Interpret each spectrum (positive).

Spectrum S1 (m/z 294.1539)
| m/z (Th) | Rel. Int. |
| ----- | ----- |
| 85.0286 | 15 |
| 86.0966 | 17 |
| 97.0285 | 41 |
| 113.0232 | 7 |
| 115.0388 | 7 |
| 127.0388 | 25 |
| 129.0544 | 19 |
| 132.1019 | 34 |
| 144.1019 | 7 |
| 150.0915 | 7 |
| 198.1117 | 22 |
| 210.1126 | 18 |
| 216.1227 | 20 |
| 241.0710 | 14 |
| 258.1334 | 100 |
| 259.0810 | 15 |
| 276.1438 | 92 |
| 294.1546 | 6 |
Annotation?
Likely formula C12H23NO7 ([M+H]+, ion C12H24NO7+). Confidence 0.97. tR 113 s.
Assigned peaks: 85.0286 C4H5O2+; 86.0966 C5H12N+; 97.0285 C5H5O2+; 113.0232 C5H5O3+; 115.0388 C5H7O3+; 127.0388 C6H7O3+; 129.0544 C6H9O3+; 132.1019 C6H14NO2+; 144.1019 C7H14NO2+; 150.0915 C9H12NO+; 198.1117 C10H16NO3+ (C2H8O4 lost); 210.1126 C11H16NO3+ (CH8O4 lost); 216.1227 C10H18NO4+ (C2H6O3 lost); 258.1334 C12H20NO5+ (2 H2O lost); 276.1438 C12H22NO6+ (H2O lost); 294.1546 C12H24NO7+ precursor
Possible structures for C12H23NO7 [M+H]+ (probability): CC(C)CC(N)C(=O)OCC(=O)C(O)C(O)C(O)CO 0.07; CC(C)CC(NCC(=O)C(O)C(O)C(O)CO)C(=O)O 0.06; CC(C)CC(N)C(=O)OC(C=O)C(O)C(O)C(O)CO 0.04; CC(C)CC(N)C(=O)OC(C(O)C=O)C(O)C(O)CO 0.04; CC(C)CC(NC(C=O)C(O)C(O)C(O)CO)C(=O)O 0.04; none of these 0.75

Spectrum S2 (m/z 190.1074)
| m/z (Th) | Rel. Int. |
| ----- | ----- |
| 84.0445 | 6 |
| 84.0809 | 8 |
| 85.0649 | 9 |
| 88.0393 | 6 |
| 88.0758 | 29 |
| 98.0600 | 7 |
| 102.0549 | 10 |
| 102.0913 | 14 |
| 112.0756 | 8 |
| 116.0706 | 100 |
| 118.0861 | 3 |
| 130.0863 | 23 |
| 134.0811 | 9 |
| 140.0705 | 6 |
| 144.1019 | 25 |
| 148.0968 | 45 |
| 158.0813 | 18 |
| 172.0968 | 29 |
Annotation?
The ion is C8H16NO4+. Likely class: Carboxylic acids and derivatives. Confidence 1.00. tR 116 s.
Assigned peaks: 84.0445 C4H6NO+; 84.0809 C5H10N+; 85.0649 C5H9O+; 88.0393 C3H6NO2+; 88.0758 C4H10NO+; 98.0600 C5H8NO+ (C3H8O3 lost); 102.0549 C4H8NO2+ (C4H8O2 lost); 102.0913 C5H12NO+ (C3H4O3 lost); 112.0756 C6H10NO+ (C2H6O3 lost); 116.0706 C5H10NO2+ (C3H6O2 lost); 130.0863 C6H12NO2+ (C2H4O2 lost); 134.0811 C5H12NO3+ (C3H4O lost); 140.0705 C7H10NO2+ (CH6O2 lost); 144.1019 C7H14NO2+ (CH2O2 lost); 148.0968 C6H14NO3+ (C2H2O lost); 158.0813 C7H12NO3+ (CH4O lost); 172.0968 C8H14NO3+ (H2O lost)

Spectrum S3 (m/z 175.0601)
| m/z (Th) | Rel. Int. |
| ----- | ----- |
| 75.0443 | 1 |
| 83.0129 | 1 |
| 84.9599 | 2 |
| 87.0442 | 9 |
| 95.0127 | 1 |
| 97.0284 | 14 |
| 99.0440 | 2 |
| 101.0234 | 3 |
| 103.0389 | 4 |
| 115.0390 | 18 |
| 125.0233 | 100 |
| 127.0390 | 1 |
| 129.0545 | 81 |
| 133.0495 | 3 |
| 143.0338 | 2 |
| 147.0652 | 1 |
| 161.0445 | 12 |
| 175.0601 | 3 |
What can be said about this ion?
The ion is C7H11O5+. Confidence 1.00. tR 115 s.
Assigned peaks: 87.0442 C4H7O2+ (C3H4O3 lost); 97.0284 C5H5O2+ (C2H6O3 lost); 115.0390 C5H7O3+ (C2H4O2 lost); 125.0233 C6H5O3+ (CH6O2 lost); 129.0545 C6H9O3+ (CH2O2 lost); 161.0445 C6H9O5+ (CH2 lost); 175.0601 C7H11O5+ precursor

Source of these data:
Organism or sample type: Serratia plymuthica
Mass spectrometer: Q-Exactive
Preparation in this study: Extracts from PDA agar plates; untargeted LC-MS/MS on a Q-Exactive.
Treatment: monoculture
Medium: PDA agar
Study: Fusarium - Serratia Interaction
Tags: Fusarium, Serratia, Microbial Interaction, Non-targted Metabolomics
